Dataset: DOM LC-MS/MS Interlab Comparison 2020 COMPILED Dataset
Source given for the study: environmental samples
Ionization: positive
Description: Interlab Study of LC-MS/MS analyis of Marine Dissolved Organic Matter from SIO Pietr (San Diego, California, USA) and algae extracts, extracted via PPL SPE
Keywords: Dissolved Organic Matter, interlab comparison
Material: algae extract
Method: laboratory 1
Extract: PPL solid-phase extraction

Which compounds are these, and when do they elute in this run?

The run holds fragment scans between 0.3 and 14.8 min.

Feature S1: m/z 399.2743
297.243 / 100.00 C18H33O3+
265.216 / 65.28 C17H29O2+
103.039 / 43.77 C4H7O3+
247.206 / 19.36 C17H27O+
81.070 / 15.10 C6H9+
95.086 / 14.42 C7H11+
109.101 / 11.29 C8H13+
229.195 / 9.52
149.133 / 9.16 C11H17+
133.101 / 8.26 C10H13+
121.101 / 7.27
99.081 / 7.21 C6H11O+
135.117 / 6.13 C10H15+
123.117 / 6.11 C9H15+
125.096 / 5.86 C8H13O+
107.086 / 5.14 C8H11+
93.070 / 4.76 C7H9+
97.101 / 4.75 C7H13+
139.112 / 3.98
203.128 / 3.94
159.117 / 3.73
147.117 / 3.69
ID: C22H39O6+; most likely C22H38O6 as [M+H]+. No structure assigned. Estimated probability 0.83. It comes off at 10.7 min.

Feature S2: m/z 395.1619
89.060 / 100.00 C4H9O2+
145.122 / 26.34 C8H17O2+
251.047 / 25.59 C12H12O4P+
101.096 / 6.65 C6H13O+
83.086 / 3.70
277.063 / 3.09
109.101 / 2.05
ID: C20H28O6P+; most likely C20H27O6P as [M+H]+. No structure assigned. Likely class: Organic phosphoric acids and derivatives. Estimated probability 0.95. It comes off at 9.8 min.
Structure candidates for C20H27O6P [M+H]+, most likely first: CCCCOCCOCCOP(=O)(Oc1ccccc1)Oc1ccccc1 (in silico): 0.20; none of these: 0.80

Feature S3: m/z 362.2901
125.096 / 100.00 C8H13O+
189.112 / 62.06 C9H17O4+
157.123 / 61.91 C9H17O2+
97.101 / 57.91 C7H13+
327.253 / 46.48 C19H35O4+
171.102 / 24.61 C9H15O3+
83.086 / 19.68 C6H11+
81.070 / 16.96 C6H9+
203.128 / 16.74 C10H19O4+
95.086 / 16.24 C7H11+
107.086 / 15.70 C8H11+
109.101 / 14.66 C8H13+
179.107 / 10.49 C11H15O2+
217.194 / 9.89 C16H25+
133.102 / 9.78 C10H13+
330.241 / 9.28
159.058 / 8.88
135.081 / 7.96 C9H11O+
235.205 / 7.65 C16H27O+
151.112 / 6.79 C10H15O+
123.117 / 6.65 C9H15+
121.102 / 6.29
ID: C19H40NO5+; most likely C19H36O5 as [M+NH4]+. No structure assigned. Estimated probability 0.98. It comes off at 9.6 min.
Structure candidates for C19H36O5 [M+NH4]+, most likely first: 9-(10-hydroxydecoxy)-9-oxononanoic acid, O=C(O)CCCCCCCC(=O)OCCCCCCCCCCO: 0.07; 10-(9-hydroxynonoxy)-10-oxodecanoic acid, O=C(O)CCCCCCCCC(=O)OCCCCCCCCCO: 0.05; methyl 8-(5-octyl-1,2,4-trioxolan-3-yl)octanoate, CCCCCCCCC1OOC(CCCCCCCC(=O)OC)O1: 0.04; none of these: 0.84

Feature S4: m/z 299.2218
267.196 / 100.00 C16H27O3+
249.185 / 81.01 C16H25O2+
81.070 / 11.97 C6H9+
123.081 / 11.24
281.212 / 9.93
109.065 / 8.28
107.086 / 6.29 C8H11+
95.086 / 6.24 C7H11+
93.070 / 6.10 C7H9+
133.101 / 5.16
99.081 / 5.11 C6H11O+
121.101 / 4.95
135.117 / 3.95 C10H15+
79.055 / 3.91 C6H7+
119.086 / 3.90
109.101 / 3.50 C8H13+
231.175 / 3.43
85.065 / 2.91
147.117 / 2.90
137.096 / 2.87
91.054 / 2.75 C7H7+
127.075 / 2.67
ID: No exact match. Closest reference: FA 14:1 methyl ester ([M+H]+ 241.2162), shifted by +58.0055 (+C2H2O2). Likely C17H30O4, observed as [M+H]+. The scaffold is a hypothesis. It comes off at 9.7 min.

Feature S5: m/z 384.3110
116.107 / 100.00 C6H14NO+
155.107 / 85.21 C9H15O2+
158.118 / 79.59 C8H16NO2+
114.128 / 47.63 C7H16N+
140.107 / 42.33 C8H14NO+
251.201 / 31.54 C16H27O2+
95.086 / 16.55 C7H11+
269.211 / 15.30 C16H29O3+
384.312 / 15.21 C22H42NO4+ precursor
223.205 / 14.72 C15H27O+
141.127 / 13.26 C9H17O+
268.227 / 12.60 C16H30NO2+
113.096 / 12.51 C7H13O+
121.101 / 12.41
109.101 / 11.63 C8H13+
205.196 / 11.29 C15H25+
130.050 / 10.04 C5H8NO3+
81.070 / 9.78 C6H9+
123.117 / 9.51 C9H15+
139.112 / 9.30 C9H15O+
256.191 / 9.19 C14H26NO3+
135.117 / 8.80 C10H15+
ID: Tentative composition C22H42NO4+. Estimated probability 0.79. It comes off at 9.5 min.

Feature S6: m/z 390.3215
155.107 / 100.00 C9H15O2+
151.076 / 58.01 C9H11O2+
95.086 / 25.80 C7H11+
137.096 / 24.91 C9H13O+
183.102 / 22.93 C10H15O3+
123.081 / 21.32 C8H11O+
119.086 / 17.30 C9H11+
153.091 / 16.93 C9H13O2+
109.101 / 16.69 C8H13+
110.060 / 16.67 C6H8NO+
125.096 / 15.67 C8H13O+
93.070 / 14.37 C7H9+
203.128 / 13.10 C10H19O4+
173.118 / 12.48 C9H17O3+
81.070 / 12.41 C6H9+
201.112 / 12.38 C10H17O4+
167.107 / 10.82 C10H15O2+
112.050 / 10.51
133.065 / 10.16 C9H9O+
107.086 / 10.02 C8H11+
113.059 / 9.95 C6H9O2+
105.070 / 9.77 C8H9+
ID: Composition C21H44NO5+; not identified further. Estimated probability 0.91. It comes off at 8.9 min.

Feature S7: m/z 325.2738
81.070 / 100.00 C6H9+
95.086 / 89.36 C7H11+
109.101 / 41.94 C8H13+
141.127 / 34.42 C9H17O+
83.086 / 31.62 C6H11+
325.274 / 29.83 C20H37O3+ precursor
123.117 / 26.42 C9H15+
147.117 / 24.85 C11H15+
121.101 / 23.24
107.086 / 23.10 C8H11+
293.247 / 21.96 C19H33O2+
85.065 / 21.35 C5H9O+
93.070 / 20.79 C7H9+
293.211 / 20.03
105.070 / 18.48 C8H9+
119.086 / 18.23 C9H11+
79.054 / 17.96 C6H7+
163.112 / 13.94 C11H15O+
137.133 / 13.81 C10H17+
91.054 / 12.61 C7H7+
137.096 / 12.55 C9H13O+
133.101 / 12.41 C10H13+
ID: Composition C20H37O3+; not identified further. Estimated probability 0.99. It comes off at 10.6 min.

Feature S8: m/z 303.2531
217.195 / 100.00 C16H25+
235.206 / 93.55 C16H27O+
95.086 / 47.41 C7H11+
81.070 / 41.72 C6H9+
97.101 / 35.21 C7H13+
133.101 / 31.35 C10H13+
147.117 / 30.25 C11H15+
121.101 / 29.00
135.117 / 27.51 C10H15+
109.101 / 27.32 C8H13+
83.086 / 26.27 C6H11+
161.133 / 25.88 C12H17+
123.117 / 20.64 C9H15+
111.117 / 20.09 C8H15+
119.086 / 19.35 C9H11+
267.231 / 17.02
175.148 / 14.47
93.070 / 13.96 C7H9+
107.086 / 13.83 C8H11+
165.127 / 13.64 C11H17O+
153.128 / 13.02 C10H17O+
151.148 / 12.34 C11H19+
ID: C17H35O4+; most likely C17H34O4 as [M+H]+. No structure assigned. Likely class: Fatty Acyls. Estimated probability 0.97. It comes off at 9.0 min.
Structure candidates for C17H34O4 [M+H]+, most likely first: methyl 10,16-dihydroxyhexadecanoate, COC(=O)CCCCCCCCC(O)CCCCCCO: 0.28; methyl 9,16-dihydroxyhexadecanoate, COC(=O)CCCCCCCC(O)CCCCCCCO: 0.14; methyl 7,16-dihydroxyhexadecanoate, COC(=O)CCCCCC(O)CCCCCCCCCO: 0.04; methyl 8,16-dihydroxyhexadecanoate, COC(=O)CCCCCCC(O)CCCCCCCCO: 0.03; none of these: 0.51

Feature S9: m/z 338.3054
210.222 / 100.00 C14H28N+
130.086 / 68.51 C6H12NO2+
99.081 / 56.84 C6H11O+
95.086 / 33.72 C7H11+
279.269 / 30.79 C19H35O+
81.070 / 30.42 C6H9+
86.097 / 29.27 C5H12N+
252.232 / 23.79 C16H30NO+
278.249 / 22.92 C18H32NO+
109.101 / 17.74 C8H13+
111.081 / 17.25 C7H11O+
97.101 / 12.05 C7H13+
261.258 / 11.66 C19H33+
121.102 / 11.52
123.117 / 10.89 C9H15+
338.307 / 10.31 C21H40NO2+ precursor
128.108 / 9.95 C7H14NO+
83.086 / 9.04 C6H11+
196.207 / 8.81 C13H26N+
111.117 / 8.80 C8H15+
137.133 / 6.62 C10H17+
135.117 / 6.42 C10H15+
ID: Tentative composition C21H40NO2+. Estimated probability 0.81. It comes off at 10.7 min.

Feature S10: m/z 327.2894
327.289 / 100.00 C20H39O3+ precursor
81.070 / 73.63 C6H9+
83.086 / 62.60 C6H11+
95.086 / 60.35 C7H11+
97.101 / 44.02 C7H13+
109.101 / 41.75 C8H13+
245.227 / 32.15 C18H29+
119.085 / 29.57 C9H11+
133.101 / 27.08 C10H13+
121.101 / 25.02
107.086 / 24.93 C8H11+
147.117 / 22.51 C11H15+
93.070 / 21.18 C7H9+
161.133 / 19.93 C12H17+
123.117 / 19.12 C9H15+
137.096 / 18.44 C9H13O+
149.133 / 15.27 C11H17+
135.117 / 15.09 C10H15+
111.117 / 14.23 C8H15+
263.236 / 14.09 C18H31O+
165.127 / 13.72 C11H17O+
105.070 / 13.06 C8H9+
ID: Composition C20H39O3+; not identified further. Likely class: Fatty Acyls. Estimated probability 1.00. It comes off at 10.9 min.

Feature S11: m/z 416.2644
111.117 / 100.00 C8H15+
203.128 / 67.19 C10H19O4+
179.107 / 60.69 C11H15O2+
367.212 / 45.36 C20H31O6+
125.096 / 41.87 C8H13O+
385.223 / 36.23 C20H33O7+
97.101 / 27.83 C7H13+
107.086 / 25.05 C8H11+
189.112 / 24.52 C9H17O4+
151.111 / 19.81 C10H15O+
135.081 / 19.74 C9H11O+
399.237 / 19.49 C21H35O7+
135.117 / 12.92 C10H15+
197.117 / 11.07 C11H17O3+
153.091 / 11.05 C9H13O2+
171.102 / 10.75 C9H15O3+
81.070 / 9.41 C6H9+
121.101 / 9.40
109.102 / 9.26 C8H13+
119.086 / 8.95 C9H11+
123.117 / 8.67 C9H15+
95.086 / 8.64 C7H11+
ID: C21H38NO7+; most likely C21H34O7 as [M+NH4]+. No structure assigned. Estimated probability 0.80. It comes off at 9.8 min.

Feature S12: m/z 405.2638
127.112 / 100.00 C8H15O+
109.101 / 67.24 C8H13+
149.024 / 58.50 C8H5O3+
83.086 / 5.41 C6H11+
81.070 / 2.66
405.269 / 2.35
ID: C24H37O5+; most likely C24H36O5 as [M+H]+. No structure assigned. Likely class: Benzene and substituted derivatives. Estimated probability 0.98. It comes off at 10.9 min.

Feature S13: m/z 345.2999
81.070 / 100.00 C6H9+
95.086 / 99.46 C7H11+
83.086 / 76.07 C6H11+
245.227 / 75.20 C18H29+
97.101 / 73.97 C7H13+
109.101 / 65.43 C8H13+
263.238 / 49.95 C18H31O+
133.101 / 41.55 C10H13+
137.096 / 38.23 C9H13O+
147.117 / 38.16 C11H15+
119.086 / 35.64 C9H11+
327.292 / 33.94
93.070 / 33.23 C7H9+
121.101 / 30.47
111.117 / 29.57 C8H15+
161.132 / 28.83 C12H17+
123.117 / 28.71 C9H15+
149.133 / 26.17 C11H17+
135.117 / 26.00 C10H15+
151.112 / 25.93 C10H15O+
107.085 / 25.00 C8H11+
105.070 / 20.94 C8H9+
ID: C20H41O4+; most likely C20H40O4 as [M+H]+. No structure assigned. Likely class: Fatty Acyls. Estimated probability 0.97. It comes off at 10.9 min.
Structure candidates for C20H40O4 [M+H]+, most likely first: ethyl 10,18-dihydroxyoctadecanoate, CCOC(=O)CCCCCCCCC(O)CCCCCCCCO: 0.09; ethyl 9,18-dihydroxyoctadecanoate, CCOC(=O)CCCCCCCC(O)CCCCCCCCCO: 0.07; none of these: 0.84

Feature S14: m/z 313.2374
109.101 / 100.00 C8H13+
277.216 / 85.45 C18H29O2+
295.227 / 80.27 C18H31O3+
81.070 / 51.27 C6H9+
119.086 / 50.05 C9H11+
153.128 / 47.29 C10H17O+
95.086 / 46.68 C7H11+
107.086 / 42.02 C8H11+
127.112 / 35.94 C8H15O+
231.211 / 35.67 C17H27+
133.101 / 34.06 C10H13+
121.101 / 32.40
123.080 / 25.88 C8H11O+
165.091 / 25.49
79.054 / 24.37 C6H7+
83.086 / 24.29 C6H11+
93.070 / 23.57 C7H9+
151.075 / 23.00
135.117 / 22.38 C10H15+
91.054 / 20.95 C7H7+
123.117 / 20.47 C9H15+
125.096 / 18.98 C8H13O+
ID: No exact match. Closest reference: FA 18:2;O3 ([M+H-H2O]+ 311.2217), shifted by +2.0157 (+H2). Ion formula C18H33O4+. The link is tentative. It comes off at 9.5 min.

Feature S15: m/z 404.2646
227.128 / 100.00 C12H19O4+
241.144 / 45.31 C13H21O4+
167.107 / 44.29 C10H15O2+
191.107 / 36.30 C12H15O2+
181.122 / 23.27 C11H17O2+
209.117 / 22.09 C12H17O3+
213.112 / 20.06 C11H17O4+
163.112 / 19.40 C11H15O+
195.101 / 16.49 C11H15O3+
95.086 / 13.77 C7H11+
153.128 / 11.38 C10H17O+
111.044 / 11.02 C6H7O2+
195.138 / 10.34 C12H19O2+
109.101 / 9.47 C8H13+
135.117 / 9.05 C10H15+
81.070 / 9.02 C6H9+
107.086 / 8.63 C8H11+
121.101 / 8.53
139.112 / 8.26 C9H15O+
129.091 / 7.46 C7H13O2+
111.080 / 7.43 C7H11O+
83.086 / 7.21 C6H11+
ID: C20H38NO7+; most likely C20H34O7 as [M+NH4]+. No structure assigned. Estimated probability 0.97. It comes off at 9.8 min.

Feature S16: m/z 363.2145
363.214 / 100.00 C19H32NaO5+ precursor
217.195 / 18.95 C16H25+
95.086 / 14.11 C7H11+
235.206 / 13.33 C16H27O+
81.070 / 10.88 C6H9+
109.101 / 9.73 C8H13+
299.258 / 8.95
119.086 / 6.90 C9H11+
133.101 / 6.70 C10H13+
97.101 / 6.70 C7H13+
83.086 / 5.93 C6H11+
121.101 / 5.70
137.096 / 5.69 C9H13O+
135.117 / 5.58 C10H15+
107.086 / 5.51 C8H11+
161.133 / 4.43 C12H17+
147.117 / 4.34 C11H15+
90.977 / 4.25
149.132 / 3.74 C11H17+
105.070 / 3.63 C8H9+
175.148 / 3.58 C13H19+
151.148 / 3.17 C11H19+
ID: Composition C19H32NaO5+; not identified further. Another ion of the same compound would help confirm this. Estimated probability 0.96. It comes off at 9.9 min.

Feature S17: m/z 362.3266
263.237 / 100.00 C18H31O+
245.227 / 85.69 C18H29+
327.290 / 81.35 C20H39O3+
95.086 / 43.60 C7H11+
83.086 / 41.67 C6H11+
81.070 / 41.19 C6H9+
97.101 / 39.23 C7H13+
109.101 / 34.86 C8H13+
295.264 / 31.20 C19H35O2+
137.096 / 27.59 C9H13O+
133.101 / 26.25 C10H13+
111.117 / 21.13 C8H15+
161.133 / 20.69 C12H17+
147.117 / 20.64 C11H15+
119.086 / 19.29 C9H11+
123.117 / 18.90 C9H15+
121.101 / 18.53
149.133 / 18.18 C11H17+
135.117 / 16.13 C10H15+
175.148 / 16.11 C13H19+
163.148 / 15.93 C12H19+
107.086 / 14.05 C8H11+
ID: C20H44NO4+; most likely C20H40O4 as [M+NH4]+. No structure assigned. Likely class: Fatty Acyls. Estimated probability 0.99. It comes off at 10.9 min.

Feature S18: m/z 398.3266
172.133 / 100.00 C9H18NO2+
116.107 / 77.98 C6H14NO+
251.201 / 42.53 C16H27O2+
114.128 / 38.09 C7H16N+
155.107 / 37.92 C9H15O2+
140.107 / 26.42 C8H14NO+
283.227 / 26.17 C17H31O3+
270.207 / 22.74 C15H28NO3+
113.096 / 15.56 C7H13O+
85.101 / 14.84 C6H13+
205.195 / 14.42 C15H25+
121.101 / 13.51
95.086 / 13.20 C7H11+
398.330 / 12.30 C23H44NO4+ precursor
81.070 / 10.80 C6H9+
223.205 / 10.66 C15H27O+
139.112 / 9.65 C9H15O+
109.101 / 8.44 C8H13+
233.190 / 8.20
135.117 / 8.00 C10H15+
141.128 / 7.57 C9H17O+
97.101 / 6.81 C7H13+
ID: Tentative composition C23H44NO4+. Estimated probability 0.77. It comes off at 10.3 min.

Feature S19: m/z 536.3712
184.074 / 100.00 C5H15NO4P+
104.107 / 83.06 C5H14NO+
313.274 / 47.68 C19H37O3+
86.097 / 17.53 C5H12N+
536.377 / 14.43 C27H55NO7P+ precursor
95.086 / 11.65 C7H11+
239.237 / 10.77 C16H31O+
518.360 / 10.74 C27H53NO6P+
81.070 / 7.20 C6H9+
331.286 / 7.06 C19H39O4+
109.102 / 7.03 C8H13+
125.000 / 5.84 C2H6O4P+
97.102 / 5.34 C7H13+
83.086 / 4.20 C6H11+
123.117 / 3.36
85.102 / 2.58
121.102 / 2.38
95.049 / 2.31
163.112 / 2.17
135.117 / 2.16
418.703 / 2.03
125.097 / 2.03
ID: Lipid: LPC 19:1 (C27H54NO7P, [M+H]+). Double-bond position and branching are not determined. It comes off at 10.0 min.
